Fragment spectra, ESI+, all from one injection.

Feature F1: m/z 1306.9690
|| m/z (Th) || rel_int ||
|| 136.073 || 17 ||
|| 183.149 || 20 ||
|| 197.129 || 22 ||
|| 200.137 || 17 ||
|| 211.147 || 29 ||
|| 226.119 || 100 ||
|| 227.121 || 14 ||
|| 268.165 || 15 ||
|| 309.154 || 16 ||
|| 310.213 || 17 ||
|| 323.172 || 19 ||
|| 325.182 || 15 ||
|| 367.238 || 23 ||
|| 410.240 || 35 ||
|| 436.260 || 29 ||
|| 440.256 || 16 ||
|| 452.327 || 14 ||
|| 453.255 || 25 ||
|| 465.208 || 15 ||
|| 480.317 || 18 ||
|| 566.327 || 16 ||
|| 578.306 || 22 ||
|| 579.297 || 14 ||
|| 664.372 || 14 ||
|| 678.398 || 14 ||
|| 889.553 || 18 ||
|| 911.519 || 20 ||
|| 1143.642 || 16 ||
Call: No confident match or formula. tR 5.2 min.

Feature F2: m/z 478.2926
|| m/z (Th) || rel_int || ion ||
|| 96.087 || 5 ||  ||
|| 97.068 || 5 ||  ||
|| 123.116 || 4 ||  ||
|| 133.098 || 4 ||  ||
|| 135.085 || 4 ||  ||
|| 135.112 || 5 ||  ||
|| 151.174 || 5 ||  ||
|| 155.014 || 4 ||  ||
|| 161.131 || 4 || C12H17+ ||
|| 167.110 || 4 ||  ||
|| 173.016 || 6 ||  ||
|| 177.124 || 4 ||  ||
|| 177.164 || 4 || C13H21+ ||
|| 182.167 || 5 ||  ||
|| 184.976 || 5 ||  ||
|| 194.126 || 4 ||  ||
|| 195.130 || 4 ||  ||
|| 238.904 || 5 ||  ||
|| 263.240 || 4 ||  ||
|| 293.176 || 4 ||  ||
|| 305.911 || 4 ||  ||
|| 306.281 || 26 ||  ||
|| 337.274 || 100 || C21H37O3+ ||
|| 338.285 || 17 ||  ||
|| 340.780 || 4 ||  ||
|| 365.170 || 4 || C16H30O7P+ ||
|| 367.000 || 4 ||  ||
|| 381.064 || 4 ||  ||
Call: Level 3: LPE 18:2 | C23H44NO7P | [M+H]+. tR 6.3 min.

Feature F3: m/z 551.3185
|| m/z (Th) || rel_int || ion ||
|| 86.097 || 4 ||  ||
|| 98.065 || 6 ||  ||
|| 101.074 || 4 ||  ||
|| 124.114 || 3 ||  ||
|| 126.056 || 11 ||  ||
|| 183.149 || 48 ||  ||
|| 184.150 || 3 ||  ||
|| 195.113 || 7 || C10H15N2O2+ ||
|| 198.125 || 11 ||  ||
|| 211.144 || 31 || C11H19N2O2+ ||
|| 212.141 || 8 ||  ||
|| 226.119 || 93 ||  ||
|| 227.104 || 30 || C11H11N6+ ||
|| 244.131 || 14 ||  ||
|| 295.174 || 5 || C13H27O7+ ||
|| 305.162 || 11 ||  ||
|| 308.198 || 10 ||  ||
|| 323.172 || 34 ||  ||
|| 324.170 || 6 ||  ||
|| 325.221 || 6 ||  ||
|| 341.182 || 56 || C15H25N4O5+ ||
|| 342.189 || 17 ||  ||
|| 408.258 || 8 ||  ||
|| 436.256 || 12 ||  ||
|| 438.236 || 100 ||  ||
|| 439.237 || 18 ||  ||
|| 440.247 || 4 ||  ||
|| 551.315 || 23 || C26H43N6O7+ precursor ||
Call: Likely formula C26H42N6O7 ([M+H]+, ion C26H43N6O7+). tR 2.5 min.
Chance of each structure for C26H42N6O7 [M+H]+: CCC(C)C(N)C(=O)N1CCCC1C(=O)N1CCCC1C(=O)NC(CCC(N)=O)C(=O)N1CCCC1C(=O)O (in silico), p=8%; CC(C)CC(N)C(=O)N1CCCC1C(=O)N1CCCC1C(=O)NC(CCC(N)=O)C(=O)N1CCCC1C(=O)O (in silico), p=4%; none of these, p=88%

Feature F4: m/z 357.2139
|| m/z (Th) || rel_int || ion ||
|| 84.045 || 3 ||  ||
|| 84.080 || 15 || C5H10N+ ||
|| 97.027 || 4 ||  ||
|| 99.046 || 3 ||  ||
|| 101.994 || 4 ||  ||
|| 111.092 || 9 || C6H11N2+ ||
|| 127.039 || 5 || C6H7O3+ ||
|| 127.092 || 4 ||  ||
|| 129.103 || 100 || C6H13N2O+ ||
|| 130.087 || 3 ||  ||
|| 139.083 || 6 ||  ||
|| 147.112 || 5 || C6H15N2O2+ ||
|| 157.098 || 6 || C7H13N2O2+ ||
|| 160.998 || 3 ||  ||
|| 167.114 || 4 ||  ||
|| 195.110 || 8 ||  ||
|| 201.005 || 5 ||  ||
|| 222.126 || 12 ||  ||
|| 223.109 || 4 ||  ||
|| 224.105 || 3 ||  ||
|| 229.153 || 5 || C11H21N2O3+ ||
|| 240.135 || 30 ||  ||
|| 241.133 || 5 || C15H17N2O+ ||
|| 246.183 || 4 ||  ||
|| 249.025 || 3 ||  ||
|| 256.163 || 8 ||  ||
|| 258.149 || 7 ||  ||
|| 357.209 || 9 || C16H29N4O5+ precursor ||
Call: Composition C16H29N4O5+; not identified further. tR 0.7 min.
Chance of each structure: Glu-Lys-Val, CC(C)C(NC(=O)C(CCCCN)NC(=O)C(N)CCC(=O)O)C(=O)O as [M+H-H2O]+, p=17%; CC(C)C(NC(=O)C(CCCCN)NC(=O)C1CCC(=O)N1)C(=O)O as [M+H]+ (in silico), p=11%; none of these, p=72%

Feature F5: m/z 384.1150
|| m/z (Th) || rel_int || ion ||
|| 136.063 || 14 || C7H8N2O+• ||
|| 136.104 || 9 ||  ||
|| 137.046 || 6 ||  ||
|| 148.063 || 5 ||  ||
|| 162.078 || 36 || C9H10N2O+• ||
|| 163.082 || 6 ||  ||
|| 178.925 || 6 ||  ||
|| 185.049 || 5 ||  ||
|| 187.089 || 5 ||  ||
|| 188.055 || 22 ||  ||
|| 189.012 || 6 ||  ||
|| 189.056 || 6 ||  ||
|| 192.053 || 22 || C9H8N2O3+• ||
|| 195.026 || 6 ||  ||
|| 206.070 || 11 || C13H8N3+ ||
|| 222.886 || 6 ||  ||
|| 234.064 || 34 || C11H10N2O4+• ||
|| 235.079 || 8 ||  ||
|| 252.074 || 100 || C11H12N2O5+• ||
|| 253.078 || 12 ||  ||
|| 255.082 || 7 ||  ||
|| 260.994 || 6 ||  ||
|| 261.982 || 8 ||  ||
|| 278.997 || 5 ||  ||
Call: Level 3: C14H17N5O8 | [M+H]+ | S-N6-succinyladenosine or isomer | O=C(O)CC(Nc1ncnc2c1ncn2C1OC(CO)C(O)C1O)C(=O)O. tR 0.7 min.

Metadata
Species: Homo sapiens
Instrument: maXis
Sample: extract: methanol-water (4:1); method: positive ESI, C18 RP-UPLC, maXis Impact, 10 uL injection; clinical group: healthy; material: breast milk
Keywords: breast milk, GNPS, SEED CMI
